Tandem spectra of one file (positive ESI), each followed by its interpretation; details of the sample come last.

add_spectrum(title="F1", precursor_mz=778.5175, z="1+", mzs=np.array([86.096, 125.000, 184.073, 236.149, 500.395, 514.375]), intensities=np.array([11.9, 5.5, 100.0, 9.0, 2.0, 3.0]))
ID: Unassigned. RT 601 s.

add_spectrum(title="F2", precursor_mz=790.6223, z="1+", mzs=np.array([86.096, 104.107, 132.102, 178.107, 184.073, 682.304, 783.472, 790.619]), intensities=np.array([4.0, 100.0, 21.2, 3.4, 5.7, 2.5, 2.3, 78.6]), assignment=["", "C5H14NO+", "C6H14NO2+", "", "", "", "", "C47H84NO8+ (precursor)"])
ID: Composition C47H84NO8+; not identified further. Class: Glycerolipids. (p = 0.96). RT 615 s.

add_spectrum(title="F3", precursor_mz=576.4654, z="1+", mzs=np.array([77.006, 85.101, 97.101, 105.000, 111.117, 123.011, 273.188, 291.199, 345.209, 531.407]), intensities=np.array([4.1, 10.9, 11.1, 100.0, 6.7, 9.0, 4.4, 5.2, 11.5, 11.0]), assignment=["C2H5OS+", "C6H13+", "C7H13+", "C3H5O2S+", "C8H15+", "C3H7O3S+", "C15H29O2S+", "C15H31O3S+", "", "C30H59O5S+ loss of C2H7N"])
ID: Composition C32H66NO5S+; not identified further. Class: Carboxylic acids and derivatives. (p = 0.96). RT 624 s.

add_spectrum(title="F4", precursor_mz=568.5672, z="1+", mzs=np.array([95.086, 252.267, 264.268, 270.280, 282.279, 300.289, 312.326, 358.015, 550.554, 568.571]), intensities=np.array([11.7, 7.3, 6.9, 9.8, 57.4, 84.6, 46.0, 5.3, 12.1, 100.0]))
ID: Unassigned. RT 676 s.

add_spectrum(title="F5", precursor_mz=682.5977, z="1+", mzs=np.array([81.070, 83.086, 85.028, 95.085, 97.101, 144.101, 177.164, 195.175, 297.207, 682.597]), intensities=np.array([4.0, 6.4, 87.6, 7.0, 7.3, 4.2, 7.3, 4.9, 11.5, 100.0]), assignment=["C6H9+", "C6H11+", "C4H5O2+", "C7H11+", "C7H13+", "", "C13H21+", "C13H23O+", "C17H29O4+", "C41H80NO6+ (precursor)"])
ID: Ion C41H80NO6+; neutral C41H76O6, RDBE 4; structure open. RT 690 s.

add_spectrum(title="F6", precursor_mz=708.6144, z="1+", mzs=np.array([81.070, 83.086, 85.028, 95.086, 97.101, 109.101, 111.117, 123.117, 193.195, 708.613]), intensities=np.array([14.6, 6.6, 36.7, 18.8, 6.8, 11.8, 4.2, 9.7, 5.8, 100.0]), assignment=["C6H9+", "C6H11+", "C4H5O2+", "C7H11+", "C7H13+", "C8H13+", "C8H15+", "C9H15+", "C14H25+", "C43H82NO6+ (precursor)"])
ID: Ion C43H82NO6+; neutral C43H78O6, RDBE 5; structure open. RT 714 s.

add_spectrum(title="F7", precursor_mz=710.6290, z="1+", mzs=np.array([81.070, 83.085, 85.028, 95.085, 97.101, 144.102, 236.149, 458.857, 567.325, 710.628]), intensities=np.array([7.0, 4.9, 64.9, 6.0, 8.1, 6.3, 14.1, 3.8, 4.6, 100.0]), assignment=["C6H9+", "C6H11+", "C4H5O2+", "C7H11+", "C7H13+", "", "C10H22NO5+", "", "", "C43H84NO6+ (precursor)"])
ID: Level 4: C43H84NO6+. RT 765 s.

add_spectrum(title="F8", precursor_mz=707.6296, z="1+", mzs=np.array([84.081, 116.070, 129.102, 147.112, 375.337, 380.315, 393.348, 411.358, 429.368, 707.629]), intensities=np.array([36.0, 20.7, 97.4, 9.9, 9.8, 9.7, 16.4, 26.2, 5.6, 100.0]), assignment=["C5H10N+", "C5H10NO2+", "C6H13N2O+", "C6H15N2O2+", "C24H43N2O+", "C23H42NO3+", "C24H45N2O2+", "C24H47N2O3+", "C24H49N2O4+", "C43H83N2O5+ (precursor)"])
ID: Ion formula probably C43H83N2O5+. (p = 0.78). RT 822 s.

add_spectrum(title="F9", precursor_mz=178.1226, z="1+", mzs=np.array([88.022, 90.948, 91.054, 113.963, 115.979, 119.049, 131.974, 149.985, 159.969, 178.122]), intensities=np.array([1.9, 1.6, 10.2, 3.0, 1.1, 39.4, 5.9, 1.6, 2.0, 100.0]), assignment=["", "", "C7H7+ loss of C4H9NO", "", "", "C8H7O+ loss of C3H9N", "", "", "", "C11H16NO+ (precursor)"])
ID: Composition C11H16NO+; not identified further. (p = 1.00). RT 880 s.
Chance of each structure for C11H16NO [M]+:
  [(E)-2-(4-hydroxyphenyl)ethenyl]-trimethylazanium, C[N+](C)(C)C=Cc1ccc(O)cc1 0.12
  trimethyl(phenacyl)azanium, C[N+](C)(C)CC(=O)c1ccccc1 0.10
  trimethyl-(4-methylbenzoyl)azanium, Cc1ccc(C(=O)[N+](C)(C)C)cc1 0.06
  (2-formylphenyl)methyl-trimethylazanium, C[N+](C)(C)Cc1ccccc1C=O 0.05
  not listed 0.67

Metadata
Organism or sample type: Tunicata
Mass spectrometer: 6545 Q-TOF LC/MS
Preparation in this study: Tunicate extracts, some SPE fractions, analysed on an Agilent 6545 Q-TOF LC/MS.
Method: Agilent 6545 Q-TOF LC/MS
Material: tunicate
Study: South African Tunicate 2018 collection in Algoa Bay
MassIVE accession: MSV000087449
